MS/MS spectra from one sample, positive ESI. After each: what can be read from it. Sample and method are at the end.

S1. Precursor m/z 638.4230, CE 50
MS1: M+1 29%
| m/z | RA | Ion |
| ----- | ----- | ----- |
| 436.094 | 6 |  |
| 380.255 | 6 |  |
| 324.398 | 6 |  |
| 228.170 | 7 | C11H22N3O2+ |
| 213.123 | 91 | C10H17N2O3+ |
| 211.144 | 12 | C11H19N2O2+ |
| 169.910 | 6 |  |
| 159.113 | 6 | C7H15N2O2+ |
| 116.071 | 24 | C5H10NO2+ |
| 72.081 | 30 | C4H10N+ |
| 70.065 | 100 | C4H8N+ |
C31H56N7O7+; most likely C31H55N7O7 as [M+H]+. No structure assigned. Likely class: Polypeptides. (p = 0.92). RT 5.4 min.

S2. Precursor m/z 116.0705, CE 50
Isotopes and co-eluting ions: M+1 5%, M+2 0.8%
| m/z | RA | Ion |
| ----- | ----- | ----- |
| 116.071 | 20 | C5H10NO2+ (precursor) |
| 98.071 | 4 |  |
| 70.065 | 100 | C4H8N+ (loss of CH2O2) |
Composition C5H10NO2+; not identified further. Likely class: Carboxylic acids and derivatives. Possibly formed in the source. (p = 1.00). RT 5.5 min.

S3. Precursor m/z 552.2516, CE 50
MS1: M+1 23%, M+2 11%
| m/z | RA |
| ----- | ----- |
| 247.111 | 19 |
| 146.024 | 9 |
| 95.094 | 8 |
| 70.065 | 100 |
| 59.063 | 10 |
Unassigned. RT 6.0 min.

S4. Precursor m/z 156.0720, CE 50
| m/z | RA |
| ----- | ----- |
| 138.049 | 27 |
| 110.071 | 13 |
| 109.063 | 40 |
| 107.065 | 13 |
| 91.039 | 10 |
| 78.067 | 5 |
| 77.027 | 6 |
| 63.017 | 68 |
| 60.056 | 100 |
No confident match or formula. RT 6.1 min.

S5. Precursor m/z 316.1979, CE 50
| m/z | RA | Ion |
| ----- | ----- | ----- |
| 316.197 | 24 | C13H26N5O4+ (precursor) |
| 203.115 | 10 | C7H15N4O3+ (loss of C6H11NO) |
| 191.971 | 5 |  |
| 175.119 | 13 | C6H15N4O2+ (loss of C7H11NO2) |
| 173.129 | 14 | C8H17N2O2+ (loss of C5H9N3O2) |
| 158.093 | 16 | C6H12N3O2+ (loss of C7H14N2O2) |
| 153.847 | 5 |  |
| 142.123 | 14 | C8H16NO+ (loss of C5H10N4O3) |
| 116.071 | 29 | C5H10NO2+ |
| 114.103 | 8 | C5H12N3+ |
| 112.087 | 13 | C5H10N3+ |
| 98.096 | 14 | C6H12N+ |
| 98.060 | 6 | C5H8NO+ |
| 86.096 | 27 | C5H12N+ |
| 84.081 | 17 | C5H10N+ |
| 83.896 | 4 |  |
| 74.060 | 5 | C3H8NO+ |
| 72.081 | 52 | C4H10N+ |
| 70.065 | 100 | C4H8N+ |
| 69.070 | 10 | C5H9+ |
| 60.056 | 6 |  |
| 55.054 | 9 | C4H7+ |
C13H26N5O4+; most likely C13H25N5O4 as [M+H]+. No structure assigned. Likely class: Carboxylic acids and derivatives. (p = 0.91). RT 6.1 min.

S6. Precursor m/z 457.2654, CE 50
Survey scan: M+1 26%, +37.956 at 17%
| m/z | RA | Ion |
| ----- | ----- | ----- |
| 215.137 | 8 |  |
| 209.093 | 5 | C10H13N2O3+ |
| 199.108 | 6 | C9H15N2O3+ |
| 181.097 | 10 | C9H13N2O2+ |
| 116.070 | 6 | C5H10NO2+ |
| 112.112 | 4 | C7H14N+ |
| 102.055 | 7 | C4H8NO2+ |
| 86.096 | 30 | C5H12N+ |
| 84.044 | 15 | C4H6NO+ |
| 72.081 | 57 | C4H10N+ |
| 70.065 | 100 | C4H8N+ |
| 55.054 | 6 | C4H7+ |
Composition C21H37N4O7+; not identified further. (p = 0.98). RT 6.2 min.

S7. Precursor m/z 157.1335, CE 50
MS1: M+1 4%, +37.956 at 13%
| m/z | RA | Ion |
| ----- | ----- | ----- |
| 86.096 | 100 | C5H12N+ (loss of C3H5NO) |
| 69.070 | 6 | C5H9+ (loss of C3H8N2O) |
| 44.049 | 76 | C2H6N+ (loss of C6H11NO) |
C8H17N2O+; most likely C8H16N2O as [M+H]+. No structure assigned. Likely class: Carboxylic acids and derivatives. (p = 0.88). RT 6.2 min.
Candidates for C8H16N2O [M+H]+, with the chance of each: 2-amino-N-cyclopentylpropanamide, CC(N)C(=O)NC1CCCC1 0.06; 2-amino-1-piperidin-1-ylpropan-1-one, CC(N)C(=O)N1CCCCC1 0.04; none of these 0.90

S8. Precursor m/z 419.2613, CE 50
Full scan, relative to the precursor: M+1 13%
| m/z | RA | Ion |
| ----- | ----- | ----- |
| 375.160 | 5 |  |
| 228.867 | 5 |  |
| 225.749 | 5 |  |
| 210.098 | 7 | C8H12N5O2+ |
| 210.076 | 66 | C10H12NO4+ |
| 206.071 | 6 | C13H8N3+ |
| 166.086 | 68 | C9H12NO2+ |
| 164.072 | 7 | C9H10NO2+ |
| 148.077 | 5 |  |
| 126.860 | 5 |  |
| 120.081 | 16 | C8H10N+ |
| 113.023 | 12 | C5H5O3+ |
| 97.028 | 58 | C5H5O2+ |
| 86.097 | 16 | C5H12N+ |
| 72.081 | 9 | C4H10N+ |
| 70.065 | 100 | C4H8N+ |
| 69.033 | 8 | C4H5O+ |
| 68.050 | 8 | C4H6N+ |
| 60.056 | 71 |  |
Ion C17H35N6O6+; neutral C17H34N6O6, RDBE 4; structure open. RT 6.2 min.

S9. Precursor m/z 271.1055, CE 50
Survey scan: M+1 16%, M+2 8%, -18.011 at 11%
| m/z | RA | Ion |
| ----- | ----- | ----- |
| 112.112 | 100 | C7H14N+ (loss of C3H6KNO4) |
| 112.076 | 51 | C6H10NO+ (loss of C4H10KNO3) |
| 86.097 | 29 | C5H12N+ (loss of C5H8KNO4) |
| 70.065 | 81 | C4H8N+ |
| 56.049 | 27 | C3H6N+ |
C10H20KN2O4+; most likely C10H20N2O4 as [M+K]+. No structure assigned. Likely class: Carboxylic acids and derivatives. This ion alone may not settle the call. (p = 0.93). RT 6.4 min.

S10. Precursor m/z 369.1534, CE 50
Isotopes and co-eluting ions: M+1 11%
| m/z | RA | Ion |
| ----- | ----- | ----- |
| 301.033 | 24 |  |
| 167.957 | 25 | C3HKN2O4+• |
| 139.087 | 54 | C7H11N2O+ |
| 127.087 | 47 | C6H11N2O+ |
| 110.071 | 68 | C5H8N3+ |
| 98.096 | 24 | C6H12N+ |
| 89.866 | 27 |  |
| 84.081 | 38 | C5H10N+ |
| 70.065 | 100 | C4H8N+ |
C14H26KN4O5+; most likely C14H26N4O5 as [M+K]+. No structure assigned. This ion alone may not settle the call. (p = 0.92). RT 6.6 min.

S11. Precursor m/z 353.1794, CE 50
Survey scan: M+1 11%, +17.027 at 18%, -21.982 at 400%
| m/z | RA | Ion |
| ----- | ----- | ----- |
| 353.180 | 100 | C14H26N4NaO5+ (precursor) |
| 350.416 | 8 |  |
| 296.158 | 20 | C12H23N3NaO4+ (loss of C2H3NO) |
| 278.147 | 8 | C12H21N3NaO3+ (loss of C2H5NO2) |
| 250.152 | 40 | C11H21N3NaO2+ (loss of C3H5NO3) |
| 197.090 | 8 | C7H14N2NaO3+ (loss of C7H12N2O2) |
| 170.065 | 8 |  |
C14H26N4NaO5+; most likely C14H26N4O5 as [M+Na]+. No structure assigned. (p = 0.96). RT 6.6 min.
Candidates for C14H26N4O5 [M+Na]+, with the chance of each: CC(C)C(N)C(=O)NC(C(=O)NCC(=O)NCC(=O)O)C(C)C 0.10; CC(C)C(N)C(=O)NCC(=O)NC(C(=O)NCC(=O)O)C(C)C (in silico) 0.10; none of these 0.80

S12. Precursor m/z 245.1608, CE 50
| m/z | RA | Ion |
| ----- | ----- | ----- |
| 245.159 | 10 | C10H21N4O3+ (precursor) |
| 186.112 | 7 | C9H16NO3+ (loss of CH5N3) |
| 175.119 | 6 | C6H15N4O2+ (loss of C4H6O) |
| 158.093 | 8 |  |
| 116.071 | 12 | C5H10NO2+ (loss of C5H11N3O) |
| 115.087 | 7 | C5H11N2O+ (loss of C5H10N2O2) |
| 112.087 | 7 | C5H10N3+ (loss of C5H11NO3) |
| 88.076 | 4 | C4H10NO+ (loss of C6H11N3O2) |
| 86.096 | 100 | C5H12N+ (loss of C5H9N3O3) |
| 86.060 | 15 | C4H8NO+ (loss of C6H13N3O2) |
| 72.081 | 7 | C4H10N+ (loss of C6H11N3O3) |
| 71.049 | 7 | C4H7O+ (loss of C6H14N4O2) |
| 70.065 | 60 | C4H8N+ (loss of C6H13N3O3) |
| 69.070 | 8 | C5H9+ (loss of C5H12N4O3) |
| 60.056 | 6 |  |
C10H21N4O3+; most likely C10H20N4O3 as [M+H]+. No structure assigned. Likely class: Carboxylic acids and derivatives. (p = 0.95). RT 6.6 min.

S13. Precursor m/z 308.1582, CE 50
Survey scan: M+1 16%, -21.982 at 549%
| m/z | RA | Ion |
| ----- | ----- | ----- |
| 308.157 | 62 | C13H23N3NaO4+ (precursor) |
| 211.105 | 100 | C8H16N2NaO3+ (loss of C5H7NO) |
| 204.256 | 10 |  |
| 138.053 | 60 | C5H9NNaO2+ (loss of C8H14N2O2) |
| 60.998 | 11 |  |
Composition C13H23N3NaO4+; not identified further. (p = 0.93). RT 6.7 min.
Candidates for C13H23N3O4 [M+Na]+, with the chance of each: CC(C)CC(N)C(=O)NCC(=O)N1CCCC1C(=O)O 0.09; Ala-Val-Pro, CC(N)C(=O)NC(C(=O)N1CCCC1C(=O)O)C(C)C 0.06; CNCCCCC(NC=O)C(=O)N1CCCC1C(=O)O (in silico) 0.06; Gly-Leu-Pro, CC(C)CC(NC(=O)CN)C(=O)N1CCCC1C(=O)O 0.05; Gly-Ile-Pro, CCC(C)C(NC(=O)CN)C(=O)N1CCCC1C(=O)O 0.04; none of these 0.70

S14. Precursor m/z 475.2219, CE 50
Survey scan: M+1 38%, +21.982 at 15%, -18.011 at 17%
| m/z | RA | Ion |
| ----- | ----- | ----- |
| 227.103 | 16 | C10H15N2O4+ |
| 201.123 | 6 | C9H17N2O3+ |
| 199.108 | 18 | C9H15N2O3+ |
| 86.096 | 5 | C5H12N+ |
| 84.044 | 5 | C4H6NO+ |
| 72.081 | 18 | C4H10N+ |
| 70.065 | 100 | C4H8N+ |
Composition C20H35N4O7S+; not identified further. Likely class: Polypeptides. (p = 1.00). RT 6.7 min.

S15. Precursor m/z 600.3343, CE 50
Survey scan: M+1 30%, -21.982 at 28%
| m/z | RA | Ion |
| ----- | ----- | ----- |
| 359.196 | 19 | C20H27N2O4+ |
| 270.146 | 28 | C13H16N7+ |
| 242.150 | 15 | C11H20N3O3+ |
| 189.123 | 11 | C8H17N2O3+ |
| 171.077 | 96 | C7H11N2O3+ |
| 157.096 | 12 | C7H13N2O2+ |
| 143.081 | 71 | C6H11N2O2+ |
| 129.103 | 19 | C6H13N2O+ |
| 101.866 | 9 |  |
| 86.096 | 66 | C5H12N+ |
| 86.060 | 100 | C4H8NO+ |
| 72.081 | 67 | C4H10N+ |
| 70.065 | 14 | C4H8N+ |
| 68.049 | 13 | C4H6N+ |
C26H46N7O9+; most likely C26H45N7O9 as [M+H]+. No structure assigned. (p = 0.90). RT 6.8 min.

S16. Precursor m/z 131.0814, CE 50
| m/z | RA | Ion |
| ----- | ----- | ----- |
| 131.081 | 31 | C5H11N2O2+ (precursor) |
| 114.091 | 31 |  |
| 114.055 | 8 | C5H8NO2+ (loss of NH3) |
| 103.054 | 30 |  |
| 90.055 | 16 | C3H8NO2+ (loss of C2H3N) |
| 86.096 | 75 |  |
| 86.060 | 9 | C4H8NO+ (loss of CH3NO) |
| 85.084 | 15 |  |
| 85.076 | 39 | C4H9N2+ (loss of CH2O2) |
| 84.914 | 6 |  |
| 72.081 | 21 | C4H10N+ (loss of CHNO2) |
| 69.070 | 31 |  |
| 58.029 | 13 | C2H4NO+ (loss of C3H7NO) |
| 46.029 | 15 | CH4NO+ (loss of C4H7NO) |
| 44.049 | 100 | C2H6N+ (loss of C3H5NO2) |
| 42.034 | 39 | C2H4N+ (loss of C3H7NO2) |
| 41.039 | 8 | C3H5+ (loss of C2H6N2O2) |
C5H11N2O2+; most likely C5H10N2O2 as [M+H]+. No structure assigned. Likely class: Carboxylic acids and derivatives. (p = 0.94). RT 6.8 min.

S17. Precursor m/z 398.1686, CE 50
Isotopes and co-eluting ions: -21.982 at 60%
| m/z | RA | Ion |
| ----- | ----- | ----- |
| 258.293 | 57 |  |
| 165.048 | 57 |  |
| 84.081 | 100 | C5H10N+ |
| 70.065 | 80 | C4H8N+ |
C16H29KN3O6+; most likely C16H29N3O6 as [M+K]+. No structure assigned. Likely class: Polypeptides. This ion alone may not settle the call. (p = 0.93). RT 6.8 min.

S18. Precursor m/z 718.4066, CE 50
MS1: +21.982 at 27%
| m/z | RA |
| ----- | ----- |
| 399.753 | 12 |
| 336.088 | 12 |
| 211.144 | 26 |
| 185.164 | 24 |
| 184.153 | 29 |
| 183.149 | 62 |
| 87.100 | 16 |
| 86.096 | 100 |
Not annotated. RT 6.9 min.

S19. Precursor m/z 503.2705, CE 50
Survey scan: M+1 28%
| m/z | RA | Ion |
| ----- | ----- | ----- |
| 499.306 | 6 |  |
| 451.330 | 5 |  |
| 243.135 | 13 | C11H19N2O4+ |
| 215.140 | 17 |  |
| 197.128 | 13 | C10H17N2O2+ |
| 132.102 | 12 | C6H14NO2+ |
| 102.055 | 20 | C4H8NO2+ |
| 86.096 | 100 | C5H12N+ |
| 84.044 | 38 | C4H6NO+ |
C22H39N4O9+; most likely C22H38N4O9 as [M+H]+. No structure assigned. Likely class: Polypeptides. (p = 0.99). RT 7.0 min.

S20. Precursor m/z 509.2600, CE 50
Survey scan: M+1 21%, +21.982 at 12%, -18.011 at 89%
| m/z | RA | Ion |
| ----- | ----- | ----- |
| 263.139 | 18 | C14H19N2O3+ |
| 247.130 | 8 |  |
| 235.144 | 33 | C13H19N2O2+ |
| 148.061 | 13 | C5H10NO4+ |
| 136.076 | 100 | C8H10NO+ |
| 119.049 | 7 | C8H7O+ |
| 91.054 | 6 | C7H7+ |
| 84.044 | 4 | C4H6NO+ |
| 72.081 | 94 | C4H10N+ |
| 70.065 | 10 | C4H8N+ |
| 55.054 | 10 | C4H7+ |
C24H37N4O8+; most likely C24H36N4O8 as [M+H]+. No structure assigned. Likely class: Polypeptides. (p = 0.99). RT 7.1 min.
Candidates for C24H36N4O8 [M+H]+, with the chance of each: CC(C)C(NC(=O)C(N)Cc1ccc(O)cc1)C(=O)NC(C(=O)NC(CCC(=O)O)C(=O)O)C(C)C (in silico) 0.08; CC(C)C(N)C(=O)NC(Cc1ccc(O)cc1)C(=O)NC(C(=O)NC(CCC(=O)O)C(=O)O)C(C)C (in silico) 0.04; none of these 0.88

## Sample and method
Instrument: Thermo Orbitrap Exploris 240
This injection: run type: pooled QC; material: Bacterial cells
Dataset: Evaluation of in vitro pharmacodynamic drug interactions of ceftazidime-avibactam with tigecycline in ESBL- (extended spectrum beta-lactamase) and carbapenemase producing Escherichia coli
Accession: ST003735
